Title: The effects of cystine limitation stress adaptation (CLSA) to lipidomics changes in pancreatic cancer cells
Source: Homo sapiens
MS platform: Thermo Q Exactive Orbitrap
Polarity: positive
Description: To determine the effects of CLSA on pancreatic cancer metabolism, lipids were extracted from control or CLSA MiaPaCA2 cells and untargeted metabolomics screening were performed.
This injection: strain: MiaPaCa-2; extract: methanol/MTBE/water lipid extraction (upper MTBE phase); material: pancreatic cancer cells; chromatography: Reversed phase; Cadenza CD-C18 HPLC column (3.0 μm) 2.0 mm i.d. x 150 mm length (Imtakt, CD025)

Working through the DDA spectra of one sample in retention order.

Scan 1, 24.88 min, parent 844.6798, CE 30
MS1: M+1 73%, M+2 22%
m/z 184.0734: 100 C5H15NO4P+ / 86.0970: 6 C5H12N+
ID: Fragments are those of a phosphatidylcholine. Mass fits PC 40:1, C48H94NO8P, as [M+H]+.

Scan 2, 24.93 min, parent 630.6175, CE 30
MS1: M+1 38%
m/z 282.2790: 16 C18H36NO+ / 264.2684: 100 C18H34N+ / 252.2685: 13 C17H34N+
ID: ceramide; Cer 18:1;O2/24:1; C42H81NO3; [M+H-H2O]+.

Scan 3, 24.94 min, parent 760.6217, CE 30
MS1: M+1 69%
m/z 619.6028: 4 C41H79O3+ / 364.3565: 4 C24H46NO+ / 184.0734: 100 C5H15NO4P+ / 111.1171: 5 C8H15+ / 102.1282: 50 C6H16N+ / 99.1172: 5 C7H15+ / 97.1017: 10 C7H13+ / 95.0860: 5 C7H11+ / 86.0970: 6 C5H12N+ / 85.1018: 56 C6H13+ / 83.0862: 9 C6H11+ / 71.0863: 69 C5H11+ / 69.0706: 7 C5H9+ / 57.0707: 63 C4H9+ / 57.0344: 28 C3H5O+
ID: ether phosphatidylcholine; PC O-35:1; C43H86NO7P; [M+H]+.

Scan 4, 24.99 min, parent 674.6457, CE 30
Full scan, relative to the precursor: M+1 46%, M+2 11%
m/z 282.2791: 4 C18H36NO+ / 280.2634: 16 C18H34NO+ / 264.2686: 26 C18H34N+ / 262.2529: 100 C18H32N+ / 250.2528: 13 C17H32N+ / 102.1282: 5 C6H16N+
ID: Composition C44H84NO3+; not identified further. Estimated probability 1.00.

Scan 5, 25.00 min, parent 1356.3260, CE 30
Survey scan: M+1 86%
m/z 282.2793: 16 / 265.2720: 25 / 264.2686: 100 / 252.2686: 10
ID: Unknown.

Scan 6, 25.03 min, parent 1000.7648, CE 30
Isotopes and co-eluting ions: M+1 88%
m/z 282.2791: 15 C18H36NO+ / 264.2685: 100 C18H34N+ / 252.2685: 10 C17H34N+
ID: Ion C56H106NO13+, likely [M+H]+ of C56H105NO13; structure open. Estimated probability 1.00.

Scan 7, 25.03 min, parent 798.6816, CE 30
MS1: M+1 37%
m/z 282.2791: 12 C18H36NO+ / 268.2638: 11 C17H34NO+ / 264.2686: 89 C18H34N+ / 252.2689: 12 C17H34N+ / 250.2530: 100 C17H32N+ / 238.2527: 9 C16H32N+ / 236.2370: 5 C16H30N+ / 184.0735: 13 / 146.9817: 7 / 102.1282: 5 C6H16N+ / 95.0860: 6 C7H11+ / 86.0970: 7 / 85.1017: 6 C6H13+ / 71.0863: 9 C5H11+ / 57.0708: 11 C4H9+
ID: Lipid: HexCer 41:1;O2 (C47H91NO8, [M+H]+).

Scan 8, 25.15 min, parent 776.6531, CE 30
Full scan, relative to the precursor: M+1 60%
m/z 264.2685: 5 C18H34N+ / 184.0735: 100 C5H15NO4P+ / 102.1283: 5 C6H16N+ / 86.0971: 5 C5H12N+
ID: [M+H]+ of PC O-36:0, C44H90NO7P (rule-based lipid annotation).

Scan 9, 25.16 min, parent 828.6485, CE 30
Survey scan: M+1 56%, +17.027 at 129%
m/z 687.6290: 62 C45H83O4+ / 349.3464: 16 C24H45O+ / 331.3350: 5 C24H43+ / 308.2949: 7 C20H38NO+ / 265.2525: 13 C18H33O+ / 247.2418: 5 C18H31+ / 184.0735: 100 C5H15NO4P+ / 151.1480: 5 C11H19+ / 149.1327: 10 C11H17+ / 141.1276: 4 C9H17O+ / 137.1325: 5 C10H17+ / 135.1169: 15 C10H15+ / 123.1171: 15 C9H15+ / 121.1014: 14 C9H13+ / 113.0965: 7 C7H13O+ / 111.1172: 19 C8H15+ / 109.1016: 29 C8H13+ / 107.0860: 5 C8H11+ / 97.1017: 45 C7H13+ / 95.0861: 50 C7H11+ / 93.0703: 4 C7H9+ / 86.0970: 5 C5H12N+ / 85.1018: 10 C6H13+ / 83.0862: 43 C6H11+ / 81.0706: 39 C6H9+ / 71.0863: 13 C5H11+ / 69.0706: 38 C5H9+ / 67.0550: 23 C5H7+
ID: Composition C47H91NO8P+; not identified further. Estimated probability 0.99.

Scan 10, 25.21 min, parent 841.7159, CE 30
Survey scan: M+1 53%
m/z 184.0734: 100 C5H15NO4P+ / 86.0970: 7 C5H12N+
ID: Lipid: SM 44:2;O2 (C49H97N2O6P, [M+H]+).

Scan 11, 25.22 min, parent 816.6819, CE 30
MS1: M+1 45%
m/z 184.0735: 100 C5H15NO4P+ / 102.1282: 4 C6H16N+ / 86.0971: 5 C5H12N+
ID: [M+H]+ of PC O-39:1, C47H94NO7P (rule-based lipid annotation).

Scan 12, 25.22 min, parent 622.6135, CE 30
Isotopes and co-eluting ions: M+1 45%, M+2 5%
m/z 282.2792: 15 C18H36NO+ / 264.2685: 100 C18H34N+ / 254.2479: 9 C16H32NO+ / 252.2685: 13 C17H34N+ / 250.2529: 7 C17H32N+ / 236.2372: 54 C16H30N+ / 224.2375: 6 C15H30N+ / 102.1281: 9 C6H16N+ / 88.1126: 4 C5H14N+ / 60.0817: 5
ID: [M+H]+ of Cer 40:1;O2, C40H79NO3 (rule-based lipid annotation).

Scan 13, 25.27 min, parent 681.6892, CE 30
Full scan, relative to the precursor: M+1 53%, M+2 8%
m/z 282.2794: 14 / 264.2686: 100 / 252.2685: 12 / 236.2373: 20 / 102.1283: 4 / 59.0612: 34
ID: Unassigned.

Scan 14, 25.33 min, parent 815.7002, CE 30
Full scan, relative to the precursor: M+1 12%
m/z 184.0735: 100 C5H15NO4P+ / 86.0971: 6 C5H12N+
ID: Fragments are those of a sphingomyelin. Mass fits SM 42:1;O2, C47H95N2O6P, as [M+H]+. Sum composition; the individual chains are not resolved.

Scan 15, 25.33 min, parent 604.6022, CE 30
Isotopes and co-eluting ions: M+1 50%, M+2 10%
m/z 282.2790: 16 C18H36NO+ / 264.2684: 100 C18H34N+ / 252.2686: 12 C17H34N+ / 236.2373: 6 C16H30N+
ID: Cer 18:1;O2/22:0, C40H79NO3, [M+H-H2O]+; ceramide by its class-specific fragments.

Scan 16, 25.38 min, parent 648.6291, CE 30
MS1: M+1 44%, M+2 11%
m/z 280.2635: 15 C18H34NO+ / 264.2686: 19 C18H34N+ / 262.2529: 100 C18H32N+ / 250.2530: 11 C17H32N+ / 102.1282: 4 C6H16N+
ID: Ion C42H82NO3+, likely [M+H]+ of C42H81NO3; structure open. Estimated probability 0.98.

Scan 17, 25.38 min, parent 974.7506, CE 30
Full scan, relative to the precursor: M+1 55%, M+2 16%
m/z 282.2791: 14 C18H36NO+ / 264.2685: 100 C18H34N+ / 252.2686: 12 C17H34N+
ID: Ion C54H104NO13+, likely [M+H]+ of C54H103NO13; structure open. Estimated probability 1.00.

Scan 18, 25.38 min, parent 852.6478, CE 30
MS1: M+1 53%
m/z 711.6287: 25 C47H83O4+ / 425.3990: 100 C27H53O3+ / 330.2792: 12 C22H36NO+ / 203.1795: 25 C15H23+ / 184.0735: 12 C5H15NO4P+ / 147.1169: 12 C11H15+ / 135.1171: 8 C10H15+ / 133.1013: 25 C10H13+ / 131.0857: 12 C10H11+ / 123.1171: 20 C9H15+ / 121.1014: 16 C9H13+ / 119.0858: 36 C9H11+ / 117.0701: 12 C9H9+ / 111.1172: 15 C8H15+ / 109.1016: 33 C8H13+ / 107.0859: 14 C8H11+ / 105.0703: 23 C8H9+ / 97.1017: 30 C7H13+ / 95.0861: 63 C7H11+ / 93.0704: 25 C7H9+ / 91.0548: 38 C7H7+ / 85.1018: 42 C6H13+ / 83.0862: 31 C6H11+ / 81.0705: 48 C6H9+ / 79.0549: 23 C6H7+ / 71.0863: 53 C5H11+ / 69.0706: 24 C5H9+ / 67.0550: 35 C5H7+
ID: Composition C49H91NO8P+; not identified further. Likely class: Glycerophospholipids. Estimated probability 0.98.

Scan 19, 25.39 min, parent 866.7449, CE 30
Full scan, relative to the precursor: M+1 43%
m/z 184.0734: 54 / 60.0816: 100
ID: Unknown.

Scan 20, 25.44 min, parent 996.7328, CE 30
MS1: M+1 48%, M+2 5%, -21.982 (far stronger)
m/z 996.7323: 100 C54H103NNaO13+ precursor / 834.6799: 2 C48H93NNaO8+ / 365.1052: 1 C12H22NaO11+ / 347.0952: 1 C12H20NaO10+ / 102.1282: 1 C6H16N+
ID: [M+Na]+ of Hex2Cer 42:1;O2, C54H103NO13. Estimated probability 0.99.
